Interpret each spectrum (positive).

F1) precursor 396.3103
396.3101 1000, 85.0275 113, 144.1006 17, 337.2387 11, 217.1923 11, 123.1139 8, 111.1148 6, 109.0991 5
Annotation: The ion is C23H42NO4+. Likely class: Fatty Acyls. Elutes at 467 s.
Annotated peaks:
85.0275 = C4H5O2+
109.0991 = C8H13+
111.1148 = C8H15+
144.1006 = C7H14NO2+
217.1923 = C16H25+
396.3101 = C23H42NO4+ (precursor)

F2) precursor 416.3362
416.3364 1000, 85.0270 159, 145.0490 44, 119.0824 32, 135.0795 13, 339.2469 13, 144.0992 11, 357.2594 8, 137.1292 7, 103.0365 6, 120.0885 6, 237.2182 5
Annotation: The ion is C23H46NO5+. Likely class: Fatty Acyls. Elutes at 473 s.
Annotated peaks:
85.0270 = C4H5O2+
135.0795 = C9H11O+
145.0490 = C6H9O4+
357.2594 = C20H37O5+
416.3364 = C23H46NO5+ (precursor)

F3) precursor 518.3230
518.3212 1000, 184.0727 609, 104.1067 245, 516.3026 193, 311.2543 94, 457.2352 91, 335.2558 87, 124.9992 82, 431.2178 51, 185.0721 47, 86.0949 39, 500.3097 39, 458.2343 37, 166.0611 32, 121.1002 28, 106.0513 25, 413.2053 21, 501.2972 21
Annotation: lysophosphatidylcholine; LPC 18:3; C26H48NO7P; [M+H]+. The chain is known only by its carbons and double bonds. Elutes at 474 s.
Annotated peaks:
86.0949 = C5H12N+
104.1067 = C5H14NO+
121.1002 = C9H13+
124.9992 = C2H6O4P+
166.0611 = C5H13NO3P+
184.0727 = C5H15NO4P+
311.2543 = C19H35O3+
335.2558 = C21H35O3+
431.2178 = C21H36O7P+
500.3097 = C26H47NO6P+
518.3212 = C26H49NO7P+ (precursor)

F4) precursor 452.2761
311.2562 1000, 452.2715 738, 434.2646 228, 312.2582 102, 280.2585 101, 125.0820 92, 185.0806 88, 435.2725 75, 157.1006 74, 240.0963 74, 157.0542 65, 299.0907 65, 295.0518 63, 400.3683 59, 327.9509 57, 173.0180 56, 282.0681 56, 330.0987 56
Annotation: The ion is C21H43NO7P+. Likely class: Glycerophospholipids. Elutes at 474 s.
Annotated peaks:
157.1006 = C12H13+
185.0806 = C9H13O4+
240.0963 = C8H19NO5P+
311.2562 = C19H35O3+
434.2646 = C21H41NO6P+
452.2715 = C21H43NO7P+ (precursor)

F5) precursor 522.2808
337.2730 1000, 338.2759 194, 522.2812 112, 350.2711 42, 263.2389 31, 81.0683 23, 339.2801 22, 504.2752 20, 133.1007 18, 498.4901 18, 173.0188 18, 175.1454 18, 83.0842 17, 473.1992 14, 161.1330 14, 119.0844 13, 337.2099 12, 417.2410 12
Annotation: The ion is C24H45NO9P+. Likely class: Glycerophospholipids. Elutes at 480 s.
Annotated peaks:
337.2730 = C21H37O3+
522.2812 = C24H45NO9P+ (precursor)

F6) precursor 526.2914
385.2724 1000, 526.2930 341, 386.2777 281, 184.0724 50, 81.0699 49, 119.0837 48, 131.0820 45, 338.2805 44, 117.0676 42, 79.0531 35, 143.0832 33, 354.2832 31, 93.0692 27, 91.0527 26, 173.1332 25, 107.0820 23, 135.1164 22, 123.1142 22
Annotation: The ion is C27H45NO7P+. Likely class: Glycerophospholipids. Elutes at 487 s.
Annotated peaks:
81.0699 = C6H9+
119.0837 = C9H11+
184.0724 = C5H15NO4P+
385.2724 = C25H37O3+
526.2930 = C27H45NO7P+ (precursor)

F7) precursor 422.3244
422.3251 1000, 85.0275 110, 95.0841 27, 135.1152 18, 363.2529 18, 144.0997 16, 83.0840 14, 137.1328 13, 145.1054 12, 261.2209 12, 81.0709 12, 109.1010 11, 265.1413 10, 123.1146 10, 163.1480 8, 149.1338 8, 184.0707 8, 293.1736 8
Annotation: [M+H]+ of CAR 18:3, C25H43NO4 (rule-based lipid annotation). The chain is known only by its carbons and double bonds. Elutes at 487 s.
Annotated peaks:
83.0840 = C6H11+
85.0275 = C4H5O2+
95.0841 = C7H11+
109.1010 = C8H13+
135.1152 = C10H15+
144.0997 = C7H14NO2+
163.1480 = C12H19+
261.2209 = C18H29O+
265.1413 = C15H21O4+
293.1736 = C17H25O4+
363.2529 = C22H35O4+
422.3251 = C25H44NO4+ (precursor)

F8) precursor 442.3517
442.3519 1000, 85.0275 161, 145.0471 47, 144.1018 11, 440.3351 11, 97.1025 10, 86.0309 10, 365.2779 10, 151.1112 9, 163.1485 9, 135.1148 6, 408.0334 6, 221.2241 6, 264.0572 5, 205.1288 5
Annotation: [M+H]+ of CAR 18:1;O, C25H47NO5 (rule-based lipid annotation). Only the carbons, unsaturation and extra oxygens of the chain are known. Elutes at 490 s.
Annotated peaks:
85.0275 = C4H5O2+
144.1018 = C7H14NO2+
151.1112 = C10H15O+
442.3519 = C25H48NO5+ (precursor)

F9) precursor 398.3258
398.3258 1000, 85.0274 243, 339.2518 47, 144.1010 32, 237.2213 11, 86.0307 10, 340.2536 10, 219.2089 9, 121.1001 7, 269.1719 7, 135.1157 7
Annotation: Lipid: CAR 16:1 (C23H43NO4, [M+H]+). Elutes at 493 s.
Annotated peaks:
85.0274 = C4H5O2+
144.1010 = C7H14NO2+
237.2213 = C16H29O+
339.2518 = C20H35O4+
398.3258 = C23H44NO4+ (precursor)

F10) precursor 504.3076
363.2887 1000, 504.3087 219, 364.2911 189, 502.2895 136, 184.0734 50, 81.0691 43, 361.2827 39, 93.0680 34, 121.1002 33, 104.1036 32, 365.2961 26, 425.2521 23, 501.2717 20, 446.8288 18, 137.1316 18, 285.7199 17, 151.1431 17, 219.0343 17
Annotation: The ion is C25H47NO7P+. Likely class: Glycerophospholipids. Elutes at 500 s.
Annotated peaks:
81.0691 = C6H9+
363.2887 = C23H39O3+
504.3087 = C25H47NO7P+ (precursor)

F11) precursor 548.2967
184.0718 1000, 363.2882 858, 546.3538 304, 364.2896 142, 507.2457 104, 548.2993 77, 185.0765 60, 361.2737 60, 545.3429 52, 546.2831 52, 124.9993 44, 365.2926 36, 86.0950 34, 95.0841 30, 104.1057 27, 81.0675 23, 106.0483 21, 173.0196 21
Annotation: Lipid LPS 20:3 (C26H46NO9P, [M+H]+); chains and positions are not fixed. Elutes at 501 s.
Annotated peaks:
124.9993 = C2H6O4P+
184.0718 = C5H15NO4P+
361.2737 = C23H37O3+
363.2882 = C23H39O3+
548.2993 = C26H47NO9P+ (precursor)

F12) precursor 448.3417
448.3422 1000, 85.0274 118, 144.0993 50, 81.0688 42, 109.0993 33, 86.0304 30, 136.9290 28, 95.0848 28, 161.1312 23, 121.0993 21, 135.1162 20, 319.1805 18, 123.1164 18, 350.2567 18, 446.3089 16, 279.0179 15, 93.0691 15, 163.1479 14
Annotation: The ion is C27H46NO4+. Elutes at 502 s.
Annotated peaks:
81.0688 = C6H9+
85.0274 = C4H5O2+
93.0691 = C7H9+
95.0848 = C7H11+
109.0993 = C8H13+
121.0993 = C9H13+
123.1164 = C9H15+
135.1162 = C10H15+
161.1312 = C12H17+
163.1479 = C12H19+
448.3422 = C27H46NO4+ (precursor)

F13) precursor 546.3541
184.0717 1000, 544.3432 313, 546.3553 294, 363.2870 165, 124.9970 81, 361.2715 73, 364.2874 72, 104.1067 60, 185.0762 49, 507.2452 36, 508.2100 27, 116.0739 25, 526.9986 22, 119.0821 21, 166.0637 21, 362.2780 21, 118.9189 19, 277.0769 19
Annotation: Level 3: LPC 20:3 | C28H52NO7P | [M+H]+. Elutes at 503 s.
Annotated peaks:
104.1067 = C5H14NO+
184.0717 = C5H15NO4P+
361.2715 = C23H37O3+
363.2870 = C23H39O3+
546.3553 = C28H53NO7P+ (precursor)

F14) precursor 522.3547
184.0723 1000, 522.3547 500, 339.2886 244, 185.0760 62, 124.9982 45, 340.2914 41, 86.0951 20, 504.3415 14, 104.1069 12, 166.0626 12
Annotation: The ion is C26H53NO7P+. Likely class: Glycerophospholipids. Elutes at 511 s.
Annotated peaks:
124.9982 = C2H6O4P+
184.0723 = C5H15NO4P+
339.2886 = C21H39O3+
522.3547 = C26H53NO7P+ (precursor)

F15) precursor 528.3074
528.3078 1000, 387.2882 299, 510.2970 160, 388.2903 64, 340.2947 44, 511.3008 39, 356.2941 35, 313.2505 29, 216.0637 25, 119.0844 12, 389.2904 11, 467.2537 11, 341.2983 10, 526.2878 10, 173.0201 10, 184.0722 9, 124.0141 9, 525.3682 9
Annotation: LPE 22:5, C27H46NO7P, [M+H]+; lysophosphatidylethanolamine by its class-specific fragments. Double-bond position and branching are not determined. Elutes at 513 s.
Annotated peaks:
216.0637 = C12H10NO3+
313.2505 = C22H33O+
356.2941 = C24H38NO+
387.2882 = C25H39O3+
510.2970 = C27H45NO6P+
528.3078 = C27H47NO7P+ (precursor)

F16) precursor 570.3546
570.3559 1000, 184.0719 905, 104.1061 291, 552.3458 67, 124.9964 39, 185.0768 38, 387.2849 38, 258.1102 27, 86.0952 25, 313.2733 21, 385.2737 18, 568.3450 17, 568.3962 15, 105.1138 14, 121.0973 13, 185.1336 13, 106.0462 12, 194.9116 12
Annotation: Level 3: LPC 22:5 | C30H52NO7P | [M+H]+. Double-bond position and branching are not determined. Elutes at 515 s.
Annotated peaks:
104.1061 = C5H14NO+
184.0719 = C5H15NO4P+
387.2849 = C25H39O3+
570.3559 = C30H53NO7P+ (precursor)

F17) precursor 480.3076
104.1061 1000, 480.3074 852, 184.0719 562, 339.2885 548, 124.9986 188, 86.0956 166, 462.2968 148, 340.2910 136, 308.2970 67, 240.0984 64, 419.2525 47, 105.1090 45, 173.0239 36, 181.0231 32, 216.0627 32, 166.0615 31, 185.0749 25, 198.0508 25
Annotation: The ion is C23H47NO7P+. Likely class: Glycerophospholipids. Elutes at 518 s.
Annotated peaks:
86.0956 = C5H12N+
104.1061 = C5H14NO+
124.9986 = C2H6O4P+
184.0719 = C5H15NO4P+
339.2885 = C21H39O3+
419.2525 = C21H40O6P+
462.2968 = C23H45NO6P+
480.3074 = C23H47NO7P+ (precursor)

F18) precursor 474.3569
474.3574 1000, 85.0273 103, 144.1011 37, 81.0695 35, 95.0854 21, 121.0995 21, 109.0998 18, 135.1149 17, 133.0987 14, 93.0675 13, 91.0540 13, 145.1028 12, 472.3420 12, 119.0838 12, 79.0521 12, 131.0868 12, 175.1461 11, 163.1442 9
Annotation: CAR 22:5, C29H47NO4, [M+H]+; acylcarnitine by its class-specific fragments. Elutes at 521 s.
Annotated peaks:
81.0695 = C6H9+
85.0273 = C4H5O2+
91.0540 = C7H7+
95.0854 = C7H11+
109.0998 = C8H13+
119.0838 = C9H11+
121.0995 = C9H13+
135.1149 = C10H15+
144.1011 = C7H14NO2+
175.1461 = C13H19+
474.3574 = C29H48NO4+ (precursor)

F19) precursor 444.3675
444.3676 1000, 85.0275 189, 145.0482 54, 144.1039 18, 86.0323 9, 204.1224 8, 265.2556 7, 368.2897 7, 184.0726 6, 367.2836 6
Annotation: The ion is C25H50NO5+. Likely class: Fatty Acyls. Elutes at 521 s.
Annotated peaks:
85.0275 = C4H5O2+
145.0482 = C6H9O4+
204.1224 = C9H18NO4+
444.3676 = C25H50NO5+ (precursor)

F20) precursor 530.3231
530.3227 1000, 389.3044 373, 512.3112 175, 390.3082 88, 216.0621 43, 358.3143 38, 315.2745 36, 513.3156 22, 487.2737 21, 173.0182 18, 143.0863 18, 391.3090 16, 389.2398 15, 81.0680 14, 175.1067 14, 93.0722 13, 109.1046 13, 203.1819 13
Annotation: Lipid LPE 22:4 (C27H48NO7P, [M+H]+); chains and positions are not fixed. Elutes at 526 s.
Annotated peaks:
173.0182 = C3H10O6P+
389.3044 = C25H41O3+
512.3112 = C27H47NO6P+
530.3227 = C27H49NO7P+ (precursor)

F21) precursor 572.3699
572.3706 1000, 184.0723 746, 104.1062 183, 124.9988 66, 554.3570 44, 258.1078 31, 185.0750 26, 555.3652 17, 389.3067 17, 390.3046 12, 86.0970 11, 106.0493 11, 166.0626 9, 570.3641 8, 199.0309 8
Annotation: Lipid: LPC 22:4 (C30H54NO7P, [M+H]+). The chain is known only by its carbons and double bonds. Elutes at 526 s.
Annotated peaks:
104.1062 = C5H14NO+
124.9988 = C2H6O4P+
184.0723 = C5H15NO4P+
258.1078 = C8H21NO6P+
554.3570 = C30H53NO6P+

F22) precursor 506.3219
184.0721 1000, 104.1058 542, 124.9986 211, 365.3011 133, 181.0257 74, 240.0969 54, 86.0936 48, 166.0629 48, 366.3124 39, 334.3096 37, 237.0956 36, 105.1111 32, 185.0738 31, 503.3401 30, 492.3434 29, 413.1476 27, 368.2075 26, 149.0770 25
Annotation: The ion is C25H49NO7P+. Likely class: Glycerophospholipids. Elutes at 531 s.
Annotated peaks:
104.1058 = C5H14NO+
124.9986 = C2H6O4P+
166.0629 = C12H8N+
184.0721 = C5H15NO4P+
240.0969 = C8H19NO5P+
365.3011 = C23H41O3+

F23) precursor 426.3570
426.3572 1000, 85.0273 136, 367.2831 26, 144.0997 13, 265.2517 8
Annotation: The ion is C25H48NO4+. Likely class: Fatty Acyls. Elutes at 538 s.
Annotated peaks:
85.0273 = C4H5O2+
144.0997 = C7H14NO2+
265.2517 = C18H33O+
367.2831 = C22H39O4+
426.3572 = C25H48NO4+ (precursor)

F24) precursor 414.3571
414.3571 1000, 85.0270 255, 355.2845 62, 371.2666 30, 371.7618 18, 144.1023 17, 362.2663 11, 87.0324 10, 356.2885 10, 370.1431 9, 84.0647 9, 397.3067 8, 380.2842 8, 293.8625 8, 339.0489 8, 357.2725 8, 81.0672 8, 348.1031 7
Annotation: acylcarnitine; CAR 17:0; C24H47NO4; [M+H]+. The spectrum gives chain length, not branching or attachment site. Elutes at 549 s.
Annotated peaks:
85.0270 = C4H5O2+
355.2845 = C21H39O4+
414.3571 = C24H48NO4+ (precursor)

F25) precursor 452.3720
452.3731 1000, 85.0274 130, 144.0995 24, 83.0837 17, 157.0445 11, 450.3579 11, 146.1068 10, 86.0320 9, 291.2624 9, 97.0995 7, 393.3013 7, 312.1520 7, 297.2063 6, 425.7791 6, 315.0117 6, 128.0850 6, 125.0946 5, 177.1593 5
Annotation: CAR 20:2, C27H49NO4, [M+H]+; acylcarnitine by its class-specific fragments. The chain is known only by its carbons and double bonds. Elutes at 549 s.
Annotated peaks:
83.0837 = C6H11+
85.0274 = C4H5O2+
97.0995 = C7H13+
125.0946 = C8H13O+
144.0995 = C7H14NO2+
452.3731 = C27H50NO4+ (precursor)

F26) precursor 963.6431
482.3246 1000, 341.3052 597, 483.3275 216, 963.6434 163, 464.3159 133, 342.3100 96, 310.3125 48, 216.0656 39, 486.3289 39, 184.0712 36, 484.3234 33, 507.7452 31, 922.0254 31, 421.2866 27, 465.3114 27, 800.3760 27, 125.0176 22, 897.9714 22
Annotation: The ion is C46H97N2O14P2+. Likely class: Glycerophospholipids. Elutes at 550 s.

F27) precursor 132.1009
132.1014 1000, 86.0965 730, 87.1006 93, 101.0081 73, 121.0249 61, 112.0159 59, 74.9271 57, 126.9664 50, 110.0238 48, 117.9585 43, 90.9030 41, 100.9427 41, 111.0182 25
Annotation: Ion C6H14NO2+, likely [M+H]+ of C6H13NO2; structure open. Likely class: Carboxylic acids and derivatives. Elutes at 559 s.
Annotated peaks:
86.0965 = C5H12N+
132.1014 = C6H14NO2+ (precursor)
Ranked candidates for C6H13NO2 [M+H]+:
Leucine, CC(C)CC(N)C(=O)O (14%)
Isoleucine, CCC(C)C(N)C(=O)O (4%)
not listed (82%)

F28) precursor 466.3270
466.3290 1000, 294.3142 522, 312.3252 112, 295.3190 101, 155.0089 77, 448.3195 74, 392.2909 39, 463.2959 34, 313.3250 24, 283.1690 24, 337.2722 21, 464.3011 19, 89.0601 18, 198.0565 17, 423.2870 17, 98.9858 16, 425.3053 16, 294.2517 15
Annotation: Ion C23H49NO6P+, likely [M+H]+ of C23H48NO6P; structure open. Likely class: Glycerophospholipids. Elutes at 563 s.
Annotated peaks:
155.0089 = C3H8O5P+
294.3142 = C20H40N+
312.3252 = C20H42NO+
337.2722 = C21H37O3+
392.2909 = C20H43NO4P+
466.3290 = C23H49NO6P+ (precursor)
Ranked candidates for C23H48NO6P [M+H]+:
CCCCCCCCC=CCCCCCCCCNCCOP(=O)(O)OCC(O)CO (in silico) (9%)
not listed (91%)

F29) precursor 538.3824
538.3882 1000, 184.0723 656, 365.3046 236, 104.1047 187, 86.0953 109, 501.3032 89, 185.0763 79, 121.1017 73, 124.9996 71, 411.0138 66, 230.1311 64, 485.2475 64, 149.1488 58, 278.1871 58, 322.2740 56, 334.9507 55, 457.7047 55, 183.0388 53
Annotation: lysophosphatidylcholine; LPC 19:0; C27H56NO7P; [M+H]+. The spectrum gives chain length, not branching or attachment site. Elutes at 578 s.
Annotated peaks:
86.0953 = C5H12N+
124.9996 = C2H6O4P+
184.0723 = C5H15NO4P+
538.3882 = C27H57NO7P+ (precursor)

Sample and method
Source: Mus musculus
Instrument: Bruker impact HD (Q-TOF)
This injection: time: embryonic day 15.5
Data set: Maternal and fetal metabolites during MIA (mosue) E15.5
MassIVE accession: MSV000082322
